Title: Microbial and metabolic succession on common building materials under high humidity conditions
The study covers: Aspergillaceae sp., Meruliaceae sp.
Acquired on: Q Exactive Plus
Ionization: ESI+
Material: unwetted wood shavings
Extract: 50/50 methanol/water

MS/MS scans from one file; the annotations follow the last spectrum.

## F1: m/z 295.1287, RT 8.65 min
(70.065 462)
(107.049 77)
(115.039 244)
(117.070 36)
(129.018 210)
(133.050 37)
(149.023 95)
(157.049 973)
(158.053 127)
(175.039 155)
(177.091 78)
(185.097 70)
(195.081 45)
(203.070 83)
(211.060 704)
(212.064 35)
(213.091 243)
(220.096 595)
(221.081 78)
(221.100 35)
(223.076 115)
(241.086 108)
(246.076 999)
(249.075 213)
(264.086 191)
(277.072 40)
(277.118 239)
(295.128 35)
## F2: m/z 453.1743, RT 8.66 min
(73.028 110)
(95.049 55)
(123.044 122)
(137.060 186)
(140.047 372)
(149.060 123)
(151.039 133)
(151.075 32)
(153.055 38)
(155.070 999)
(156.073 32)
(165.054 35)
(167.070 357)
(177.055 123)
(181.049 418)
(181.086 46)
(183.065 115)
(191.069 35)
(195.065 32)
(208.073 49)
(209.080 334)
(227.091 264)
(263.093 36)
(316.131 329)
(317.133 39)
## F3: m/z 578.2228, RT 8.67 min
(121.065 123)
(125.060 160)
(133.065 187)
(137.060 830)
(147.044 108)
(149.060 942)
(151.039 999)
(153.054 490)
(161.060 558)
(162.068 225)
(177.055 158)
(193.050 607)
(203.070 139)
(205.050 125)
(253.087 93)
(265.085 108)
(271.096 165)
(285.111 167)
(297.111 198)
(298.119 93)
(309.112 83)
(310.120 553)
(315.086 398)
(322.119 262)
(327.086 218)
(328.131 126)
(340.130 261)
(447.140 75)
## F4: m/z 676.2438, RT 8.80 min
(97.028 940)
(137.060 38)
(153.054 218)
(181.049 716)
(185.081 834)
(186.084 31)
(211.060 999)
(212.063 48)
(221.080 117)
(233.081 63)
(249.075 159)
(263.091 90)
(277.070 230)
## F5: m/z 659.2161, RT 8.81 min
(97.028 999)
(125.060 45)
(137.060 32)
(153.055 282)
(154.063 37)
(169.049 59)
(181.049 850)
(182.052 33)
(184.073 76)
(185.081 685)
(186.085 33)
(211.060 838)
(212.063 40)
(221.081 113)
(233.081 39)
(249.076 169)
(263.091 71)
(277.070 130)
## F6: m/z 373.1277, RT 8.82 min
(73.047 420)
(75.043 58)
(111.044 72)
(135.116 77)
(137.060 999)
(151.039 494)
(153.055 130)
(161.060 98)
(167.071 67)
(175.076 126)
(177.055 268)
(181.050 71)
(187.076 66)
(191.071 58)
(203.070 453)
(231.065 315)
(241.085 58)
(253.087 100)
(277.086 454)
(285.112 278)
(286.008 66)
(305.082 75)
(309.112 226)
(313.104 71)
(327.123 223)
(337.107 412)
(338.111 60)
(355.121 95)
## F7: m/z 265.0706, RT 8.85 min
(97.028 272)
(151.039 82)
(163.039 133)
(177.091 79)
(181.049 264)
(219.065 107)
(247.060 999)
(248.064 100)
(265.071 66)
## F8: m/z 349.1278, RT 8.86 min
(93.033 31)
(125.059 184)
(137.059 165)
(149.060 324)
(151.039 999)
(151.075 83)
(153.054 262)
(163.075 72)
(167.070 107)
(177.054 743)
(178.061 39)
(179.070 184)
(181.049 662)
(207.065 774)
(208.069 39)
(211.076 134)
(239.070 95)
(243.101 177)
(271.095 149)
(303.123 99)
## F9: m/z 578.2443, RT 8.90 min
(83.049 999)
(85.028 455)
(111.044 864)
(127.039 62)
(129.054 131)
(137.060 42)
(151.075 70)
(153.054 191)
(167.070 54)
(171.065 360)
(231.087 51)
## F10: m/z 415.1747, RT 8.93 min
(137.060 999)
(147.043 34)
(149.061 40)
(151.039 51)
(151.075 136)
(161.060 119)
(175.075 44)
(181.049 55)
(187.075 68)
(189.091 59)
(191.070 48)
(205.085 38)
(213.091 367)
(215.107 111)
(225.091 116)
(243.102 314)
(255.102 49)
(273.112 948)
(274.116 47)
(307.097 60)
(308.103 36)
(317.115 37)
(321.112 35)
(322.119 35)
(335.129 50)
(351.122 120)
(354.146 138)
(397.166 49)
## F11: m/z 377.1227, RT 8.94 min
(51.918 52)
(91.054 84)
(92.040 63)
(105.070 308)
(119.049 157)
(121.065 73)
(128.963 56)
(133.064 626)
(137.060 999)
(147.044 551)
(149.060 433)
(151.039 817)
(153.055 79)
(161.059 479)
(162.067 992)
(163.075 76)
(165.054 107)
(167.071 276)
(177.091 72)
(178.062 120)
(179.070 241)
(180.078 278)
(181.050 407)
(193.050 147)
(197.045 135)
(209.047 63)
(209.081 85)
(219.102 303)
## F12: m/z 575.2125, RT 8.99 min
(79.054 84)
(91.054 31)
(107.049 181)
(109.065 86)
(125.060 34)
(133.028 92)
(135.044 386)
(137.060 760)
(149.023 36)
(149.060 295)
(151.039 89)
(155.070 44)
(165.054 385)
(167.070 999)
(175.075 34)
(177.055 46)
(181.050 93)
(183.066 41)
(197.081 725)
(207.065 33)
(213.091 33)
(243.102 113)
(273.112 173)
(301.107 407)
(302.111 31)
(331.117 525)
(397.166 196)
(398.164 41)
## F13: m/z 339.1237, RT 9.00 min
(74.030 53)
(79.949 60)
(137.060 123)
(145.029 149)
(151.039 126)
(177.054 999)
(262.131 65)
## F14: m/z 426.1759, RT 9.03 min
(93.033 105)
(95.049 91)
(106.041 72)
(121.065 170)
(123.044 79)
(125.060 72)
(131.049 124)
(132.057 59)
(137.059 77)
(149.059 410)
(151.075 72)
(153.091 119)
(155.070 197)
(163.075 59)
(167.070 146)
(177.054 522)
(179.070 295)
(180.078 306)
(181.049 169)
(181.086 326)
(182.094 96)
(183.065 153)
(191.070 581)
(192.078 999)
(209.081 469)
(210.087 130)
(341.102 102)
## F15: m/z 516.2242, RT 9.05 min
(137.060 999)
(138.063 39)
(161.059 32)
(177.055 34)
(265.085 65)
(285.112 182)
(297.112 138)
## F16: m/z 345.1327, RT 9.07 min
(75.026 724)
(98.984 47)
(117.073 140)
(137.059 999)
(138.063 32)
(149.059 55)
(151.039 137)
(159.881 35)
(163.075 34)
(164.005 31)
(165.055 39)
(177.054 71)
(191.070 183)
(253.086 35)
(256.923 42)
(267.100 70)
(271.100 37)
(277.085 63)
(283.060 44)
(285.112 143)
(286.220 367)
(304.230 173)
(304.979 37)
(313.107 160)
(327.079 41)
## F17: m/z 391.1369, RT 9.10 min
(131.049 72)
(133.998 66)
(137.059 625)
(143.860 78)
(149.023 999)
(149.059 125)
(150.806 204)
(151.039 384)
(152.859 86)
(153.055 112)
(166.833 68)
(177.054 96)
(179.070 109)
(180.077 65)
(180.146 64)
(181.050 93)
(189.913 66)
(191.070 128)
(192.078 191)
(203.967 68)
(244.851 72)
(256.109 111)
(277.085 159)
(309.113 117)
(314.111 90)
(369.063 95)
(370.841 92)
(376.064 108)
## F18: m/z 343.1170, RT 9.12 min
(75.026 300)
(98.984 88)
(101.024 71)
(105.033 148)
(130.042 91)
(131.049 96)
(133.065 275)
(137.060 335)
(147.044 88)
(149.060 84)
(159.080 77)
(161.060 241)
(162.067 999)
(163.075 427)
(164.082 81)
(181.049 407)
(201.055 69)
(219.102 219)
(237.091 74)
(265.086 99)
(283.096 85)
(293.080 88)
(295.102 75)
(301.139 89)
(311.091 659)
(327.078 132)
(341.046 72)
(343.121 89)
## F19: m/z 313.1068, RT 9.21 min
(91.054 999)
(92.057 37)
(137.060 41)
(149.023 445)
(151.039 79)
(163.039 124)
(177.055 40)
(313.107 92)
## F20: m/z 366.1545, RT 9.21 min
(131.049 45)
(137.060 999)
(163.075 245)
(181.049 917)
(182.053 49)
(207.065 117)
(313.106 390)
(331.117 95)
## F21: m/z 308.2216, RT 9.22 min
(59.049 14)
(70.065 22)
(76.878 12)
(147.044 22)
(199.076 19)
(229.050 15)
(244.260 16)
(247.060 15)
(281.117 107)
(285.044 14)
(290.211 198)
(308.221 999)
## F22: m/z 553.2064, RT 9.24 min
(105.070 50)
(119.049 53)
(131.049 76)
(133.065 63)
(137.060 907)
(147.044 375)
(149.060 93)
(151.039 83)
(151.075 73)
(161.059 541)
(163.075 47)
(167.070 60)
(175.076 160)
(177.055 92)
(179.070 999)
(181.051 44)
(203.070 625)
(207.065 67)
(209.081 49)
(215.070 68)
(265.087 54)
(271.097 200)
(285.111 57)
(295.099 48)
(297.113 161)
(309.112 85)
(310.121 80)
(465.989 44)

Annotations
F1 (295.1287): Ion formula probably C14H19N2O5+. Confidence 0.79.
Peak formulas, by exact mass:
m/z 70.065 C4H8N+
m/z 107.049 C7H7O+
m/z 115.039 C5H7O3+
m/z 129.018 C5H5O4+
m/z 149.023 C8H5O3+
m/z 157.049 C7H9O4+
m/z 175.039 C10H7O3+
m/z 177.091 C11H13O2+
m/z 185.097 C13H13O+
m/z 203.070 C12H11O3+ (loss of C2H8N2O2)
m/z 211.060 C10H11O5+ (loss of C4H8N2)
m/z 220.096 C12H14NO3+ (loss of C2H5NO2)
m/z 221.081 C12H13O4+ (loss of C2H6N2O)
m/z 246.076 C13H12NO4+ (loss of CH7NO)
m/z 249.075 C13H13O5+ (loss of CH6N2)
m/z 264.086 C13H14NO5+ (loss of CH5N)
m/z 277.118 C14H17N2O4+ (loss of H2O)
m/z 295.128 precursor
F2 (453.1743): Composition C22H29O10+; not identified further. Likely class: Organooxygen compounds.
Peak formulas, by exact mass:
m/z 73.028 C3H5O2+
m/z 95.049 C6H7O+
m/z 123.044 C7H7O2+
m/z 137.060 C8H9O2+
m/z 140.047 C7H8O3+•
m/z 149.060 C9H9O2+
m/z 151.039 C8H7O3+
m/z 155.070 C8H11O3+
m/z 167.070 C9H11O3+
m/z 177.055 C10H9O3+
m/z 181.049 C9H9O4+
m/z 181.086 C10H13O3+
m/z 183.065 C9H11O4+
m/z 209.080 C11H13O4+
m/z 227.091 C11H15O5+
m/z 316.131 C18H20O5+•
F3 (578.2228): C28H36NO12+; most likely C28H32O12 as [M+NH4]+. No structure assigned. Confidence 1.00.
Structure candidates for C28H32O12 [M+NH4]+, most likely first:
COc1cc(C(O)C(CO)Oc2ccc(C(O)C(CO)Oc3ccc(C(=O)O)cc3OC)cc2OC)ccc1O (in silico): 12%
none of these: 88%
Peak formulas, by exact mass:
m/z 121.065 C8H9O+
m/z 125.060 C7H9O2+
m/z 133.065 C9H9O+
m/z 137.060 C8H9O2+
m/z 147.044 C9H7O2+
m/z 149.060 C9H9O2+
m/z 151.039 C8H7O3+
m/z 153.054 C8H9O3+
m/z 161.060 C10H9O2+
m/z 162.068 C10H10O2+•
m/z 177.055 C10H9O3+
m/z 193.050 C10H9O4+
m/z 203.070 C12H11O3+
m/z 205.050 C11H9O4+
m/z 265.085 C17H13O3+
m/z 271.096 C16H15O4+
m/z 285.111 C17H17O4+
m/z 297.111 C18H17O4+
m/z 309.112 C19H17O4+
m/z 310.120 C19H18O4+•
m/z 315.086 C17H15O6+
m/z 322.119 C20H18O4+•
m/z 327.086 C18H15O6+
m/z 328.131 C19H20O5+•
m/z 340.130 C20H20O5+•
m/z 447.140 C26H23O7+
F4 (676.2438): C29H42NO17+; most likely C29H38O17 as [M+NH4]+. No structure assigned. Likely class: Tannins.
Structure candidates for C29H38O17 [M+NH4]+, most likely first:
5''-O-Syringoylkelampayoside A, COc1cc(C(=O)OCC2(O)COC(OCC3OC(Oc4cc(OC)c(OC)c(OC)c4)C(O)C(O)C3O)C2O)cc(OC)c1O: 12%
COc1cc(C(=O)OCC2(O)COC(OCC3OC(Oc4c(OC)cc(CO)cc4OC)C(O)C(O)C3O)C2O)cc(OC)c1O: 9%
Albibrissinoside A, COc1cc(C(=O)OCC2(O)COC(OC3C(Oc4cc(OC)c(OC)c(OC)c4)OC(CO)C(O)C3O)C2O)cc(OC)c1O: 4%
COc1cc(C(=O)OCC2(O)COC(OC3C(CO)OC(Oc4cc(OC)c(OC)c(OC)c4)C(O)C3O)C2O)cc(OC)c1O: 3%
none of these: 72%
Peak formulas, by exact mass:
m/z 97.028 C5H5O2+
m/z 153.054 C8H9O3+
m/z 181.049 C9H9O4+
m/z 185.081 C9H13O4+
m/z 211.060 C10H11O5+
m/z 221.080 C12H13O4+
m/z 233.081 C13H13O4+
m/z 249.075 C13H13O5+
m/z 263.091 C14H15O5+
m/z 277.070 C14H13O6+
F5 (659.2161): Composition C29H39O17+; not identified further. Likely class: Tannins. Confidence 0.98.
Peak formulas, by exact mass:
m/z 97.028 C5H5O2+
m/z 125.060 C7H9O2+
m/z 153.055 C8H9O3+
m/z 169.049 C8H9O4+
m/z 181.049 C9H9O4+
m/z 185.081 C9H13O4+
m/z 211.060 C10H11O5+
m/z 221.081 C12H13O4+
m/z 249.076 C13H13O5+
m/z 263.091 C14H15O5+
m/z 277.070 C14H13O6+
F6 (373.1277): Composition C20H21O7+; not identified further. Confidence 0.99.
Peak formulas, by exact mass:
m/z 75.043 C3H7O2+
m/z 111.044 C6H7O2+
m/z 135.116 C10H15+
m/z 137.060 C8H9O2+
m/z 151.039 C8H7O3+
m/z 153.055 C8H9O3+
m/z 161.060 C10H9O2+
m/z 167.071 C9H11O3+
m/z 175.076 C11H11O2+
m/z 177.055 C10H9O3+
m/z 181.050 C9H9O4+
m/z 187.076 C12H11O2+
m/z 191.071 C11H11O3+
m/z 203.070 C12H11O3+
m/z 231.065 C13H11O4+
m/z 241.085 C15H13O3+
m/z 253.087 C16H13O3+
m/z 277.086 C18H13O3+ (loss of C2H8O4)
m/z 285.112 C17H17O4+ (loss of C3H4O3)
m/z 305.082 C19H13O4+ (loss of CH8O3)
m/z 309.112 C19H17O4+ (loss of CH2O2 + H2O)
m/z 327.123 C19H19O5+ (loss of CH2O2)
m/z 337.107 C20H17O5+ (loss of 2 H2O)
F7 (265.0706): Composition C13H13O6+; not identified further.
Peak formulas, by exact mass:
m/z 97.028 C5H5O2+
m/z 151.039 C8H7O3+
m/z 163.039 C9H7O3+
m/z 177.091 C11H13O2+ (loss of C2O4)
m/z 181.049 C9H9O4+ (loss of C4H4O2)
m/z 219.065 C12H11O4+ (loss of CH2O2)
m/z 247.060 C13H11O5+ (loss of H2O)
m/z 265.071 precursor
F8 (349.1278): C18H21O7+; most likely C18H20O7 as [M+H]+. No structure assigned.
Peak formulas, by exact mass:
m/z 125.059 C7H9O2+
m/z 137.059 C8H9O2+
m/z 149.060 C9H9O2+
m/z 151.039 C8H7O3+
m/z 151.075 C9H11O2+
m/z 153.054 C8H9O3+
m/z 163.075 C10H11O2+
m/z 167.070 C9H11O3+
m/z 177.054 C10H9O3+
m/z 179.070 C10H11O3+
m/z 181.049 C9H9O4+
m/z 207.065 C11H11O4+
m/z 211.076 C14H11O2+
m/z 239.070 C15H11O3+
m/z 243.101 C15H15O3+
m/z 271.095 C16H15O4+ (loss of C2H6O3)
m/z 303.123 C17H19O5+ (loss of CH2O2)
F9 (578.2443): C25H40NO14+; most likely C25H36O14 as [M+NH4]+. No structure assigned. Likely class: Organooxygen compounds.
Peak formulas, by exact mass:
m/z 83.049 C5H7O+
m/z 85.028 C4H5O2+
m/z 111.044 C6H7O2+
m/z 127.039 C6H7O3+
m/z 129.054 C6H9O3+
m/z 137.060 C8H9O2+
m/z 151.075 C9H11O2+
m/z 153.054 C8H9O3+
m/z 167.070 C9H11O3+
m/z 171.065 C8H11O4+
m/z 231.087 C10H15O6+
F10 (415.1747): Composition C23H27O7+; not identified further.
Peak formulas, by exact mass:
m/z 137.060 C8H9O2+
m/z 151.039 C8H7O3+
m/z 151.075 C9H11O2+
m/z 161.060 C10H9O2+
m/z 175.075 C11H11O2+
m/z 181.049 C9H9O4+
m/z 187.075 C12H11O2+
m/z 189.091 C12H13O2+
m/z 191.070 C11H11O3+
m/z 213.091 C14H13O2+
m/z 215.107 C14H15O2+
m/z 225.091 C15H13O2+
m/z 243.102 C15H15O3+
m/z 255.102 C16H15O3+
m/z 273.112 C16H17O4+
m/z 335.129 C21H19O4+ (loss of C2H8O3)
m/z 351.122 C21H19O5+ (loss of C2H8O2)
m/z 354.146 C21H22O5+•
m/z 397.166 C23H25O6+ (loss of H2O)
F11 (377.1227): C19H21O8+; most likely C19H20O8 as [M+H]+. No structure assigned.
Structure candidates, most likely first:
COC(=O)c1cc(OC)c2c(c1)OC(c1ccc(O)c(OC)c1)C(CO)O2 as [M+H]+: 14%
COc1cc(C(O)C(CO)Oc2c(OC)cc(C(=O)O)cc2OC)ccc1O as [M+H-H2O]+: 4%
none of these: 82%
Peak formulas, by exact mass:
m/z 91.054 C7H7+
m/z 105.070 C8H9+
m/z 119.049 C8H7O+
m/z 121.065 C8H9O+
m/z 133.064 C9H9O+
m/z 137.060 C8H9O2+
m/z 147.044 C9H7O2+
m/z 149.060 C9H9O2+
m/z 151.039 C8H7O3+
m/z 153.055 C8H9O3+
m/z 161.059 C10H9O2+
m/z 162.067 C10H10O2+•
m/z 163.075 C10H11O2+
m/z 165.054 C9H9O3+
m/z 167.071 C9H11O3+
m/z 177.091 C11H13O2+
m/z 178.062 C10H10O3+•
m/z 179.070 C10H11O3+
m/z 180.078 C10H12O3+•
m/z 181.050 C9H9O4+
m/z 193.050 C10H9O4+
m/z 197.045 C9H9O5+
m/z 209.081 C11H13O4+
m/z 219.102 C13H15O3+
F12 (575.2125): C29H35O12+; most likely C29H34O12 as [M+H]+. No structure assigned. Confidence 0.91.
Peak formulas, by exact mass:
m/z 79.054 C6H7+
m/z 107.049 C7H7O+
m/z 109.065 C7H9O+
m/z 133.028 C8H5O2+
m/z 135.044 C8H7O2+
m/z 137.060 C8H9O2+
m/z 149.060 C9H9O2+
m/z 151.039 C8H7O3+
m/z 155.070 C8H11O3+
m/z 165.054 C9H9O3+
m/z 167.070 C9H11O3+
m/z 177.055 C10H9O3+
m/z 181.050 C9H9O4+
m/z 183.066 C9H11O4+
m/z 197.081 C10H13O4+
m/z 243.102 C15H15O3+
m/z 273.112 C16H17O4+
m/z 301.107 C17H17O5+
m/z 331.117 C18H19O6+
m/z 397.166 C23H25O6+
F13 (339.1237): Composition C20H19O5+; not identified further. May be an in-source fragment. Confidence 0.95.
Peak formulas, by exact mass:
m/z 137.060 C8H9O2+
m/z 145.029 C9H5O2+
m/z 151.039 C8H7O3+
m/z 177.054 C10H9O3+
F14 (426.1759): C20H28NO9+; most likely C20H24O9 as [M+NH4]+. No structure assigned.
Structure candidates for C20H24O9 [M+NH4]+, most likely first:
COc1cc(C(O)C(CO)Oc2c(OC)cc(C=O)cc2OC)cc(OC)c1O (in silico): 17%
none of these: 83%
Peak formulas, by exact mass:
m/z 93.033 C6H5O+
m/z 95.049 C6H7O+
m/z 121.065 C8H9O+
m/z 123.044 C7H7O2+
m/z 125.060 C7H9O2+
m/z 131.049 C9H7O+
m/z 137.059 C8H9O2+
m/z 149.059 C9H9O2+
m/z 151.075 C9H11O2+
m/z 153.091 C9H13O2+
m/z 155.070 C8H11O3+
m/z 163.075 C10H11O2+
m/z 167.070 C9H11O3+
m/z 177.054 C10H9O3+
m/z 179.070 C10H11O3+
m/z 180.078 C10H12O3+•
m/z 181.049 C9H9O4+
m/z 181.086 C10H13O3+
m/z 183.065 C9H11O4+
m/z 191.070 C11H11O3+
m/z 192.078 C11H12O3+•
m/z 209.081 C11H13O4+
m/z 341.102 C19H17O6+ (loss of CH11NO3)
F15 (516.2242): C27H34NO9+; most likely C27H30O9 as [M+NH4]+. No structure assigned.
Structure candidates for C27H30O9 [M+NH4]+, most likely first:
COc1cc(C(CO)C(O)c2cc(OC)c3c(c2)C(CO)C(c2ccc(O)c(OC)c2)O3)ccc1O: 45%
none of these: 55%
Peak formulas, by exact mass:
m/z 137.060 C8H9O2+
m/z 265.085 C17H13O3+
m/z 285.112 C17H17O4+
m/z 297.112 C18H17O4+
F16 (345.1327): Composition C19H21O6+; not identified further.
Peak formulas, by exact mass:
m/z 137.059 C8H9O2+
m/z 149.059 C9H9O2+
m/z 151.039 C8H7O3+
m/z 177.054 C10H9O3+
m/z 191.070 C11H11O3+
m/z 267.100 C17H15O3+ (loss of C2H6O3)
m/z 277.085 C18H13O3+ (loss of CH8O3)
m/z 283.060 C16H11O5+ (loss of C3H10O)
m/z 285.112 C17H17O4+ (loss of C2H4O2)
m/z 313.107 C18H17O5+ (loss of CH4O)
F17 (391.1369): C20H23O8+; most likely C20H22O8 as [M+H]+. No structure assigned. Confidence 0.93.
Peak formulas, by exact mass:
m/z 131.049 C9H7O+
m/z 137.059 C8H9O2+
m/z 149.023 C8H5O3+
m/z 149.059 C9H9O2+
m/z 151.039 C8H7O3+
m/z 153.055 C8H9O3+
m/z 177.054 C10H9O3+
m/z 179.070 C10H11O3+
m/z 181.050 C9H9O4+
m/z 191.070 C11H11O3+
m/z 192.078 C11H12O3+•
m/z 256.109 C16H16O3+•
m/z 277.085 C18H13O3+
m/z 309.113 C19H17O4+ (loss of CH6O4)
F18 (343.1170): Composition C19H19O6+; not identified further.
Peak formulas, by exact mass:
m/z 101.024 C4H5O3+
m/z 105.033 C7H5O+
m/z 131.049 C9H7O+
m/z 133.065 C9H9O+
m/z 137.060 C8H9O2+
m/z 147.044 C9H7O2+
m/z 149.060 C9H9O2+
m/z 159.080 C11H11O+
m/z 161.060 C10H9O2+
m/z 162.067 C10H10O2+•
m/z 163.075 C10H11O2+
m/z 181.049 C9H9O4+
m/z 201.055 C12H9O3+
m/z 219.102 C13H15O3+
m/z 237.091 C16H13O2+
m/z 265.086 C17H13O3+ (loss of C2H6O3)
m/z 283.096 C17H15O4+ (loss of C2H4O2)
m/z 293.080 C18H13O4+ (loss of CH6O2)
m/z 311.091 C18H15O5+ (loss of CH4O)
m/z 343.121 precursor
F19 (313.1068): Ion formula probably C18H17O5+.
Peak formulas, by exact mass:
m/z 91.054 C7H7+
m/z 137.060 C8H9O2+
m/z 149.023 C8H5O3+
m/z 151.039 C8H7O3+
m/z 163.039 C9H7O3+
m/z 177.055 C10H9O3+
m/z 313.107 precursor
F20 (366.1545): C18H24NO7+; most likely C18H20O7 as [M+NH4]+. No structure assigned.
Structure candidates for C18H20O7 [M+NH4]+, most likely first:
COc1cc(CC(CO)c2cc(C(=O)O)cc(OC)c2O)ccc1O: 18%
none of these: 82%
Peak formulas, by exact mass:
m/z 131.049 C9H7O+
m/z 137.060 C8H9O2+
m/z 163.075 C10H11O2+
m/z 181.049 C9H9O4+
m/z 207.065 C11H11O4+
m/z 313.106 C18H17O5+ (loss of 2 H2O + NH3)
m/z 331.117 C18H19O6+ (loss of H2O + NH3)
F21 (308.2216): Composition C18H30NO3+; not identified further.
Structure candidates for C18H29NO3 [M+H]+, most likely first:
O=C(O)CC1(CN2CC3(CCCCC3)CC2=O)CCCCC1: 16%
none of these: 84%
Peak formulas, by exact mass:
m/z 59.049 C3H7O+
m/z 70.065 C4H8N+
m/z 147.044 C9H7O2+
m/z 290.211 C18H28NO2+ (loss of H2O)
m/z 308.221 precursor
F22 (553.2064): Composition C30H33O10+; not identified further.
Peak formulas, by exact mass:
m/z 105.070 C8H9+
m/z 119.049 C8H7O+
m/z 131.049 C9H7O+
m/z 133.065 C9H9O+
m/z 137.060 C8H9O2+
m/z 147.044 C9H7O2+
m/z 149.060 C9H9O2+
m/z 151.039 C8H7O3+
m/z 151.075 C9H11O2+
m/z 161.059 C10H9O2+
m/z 163.075 C10H11O2+
m/z 167.070 C9H11O3+
m/z 175.076 C11H11O2+
m/z 177.055 C10H9O3+
m/z 179.070 C10H11O3+
m/z 203.070 C12H11O3+
m/z 207.065 C11H11O4+
m/z 209.081 C11H13O4+
m/z 215.070 C13H11O3+
m/z 265.087 C17H13O3+
m/z 271.097 C16H15O4+
m/z 285.111 C17H17O4+
m/z 297.113 C18H17O4+
m/z 309.112 C19H17O4+
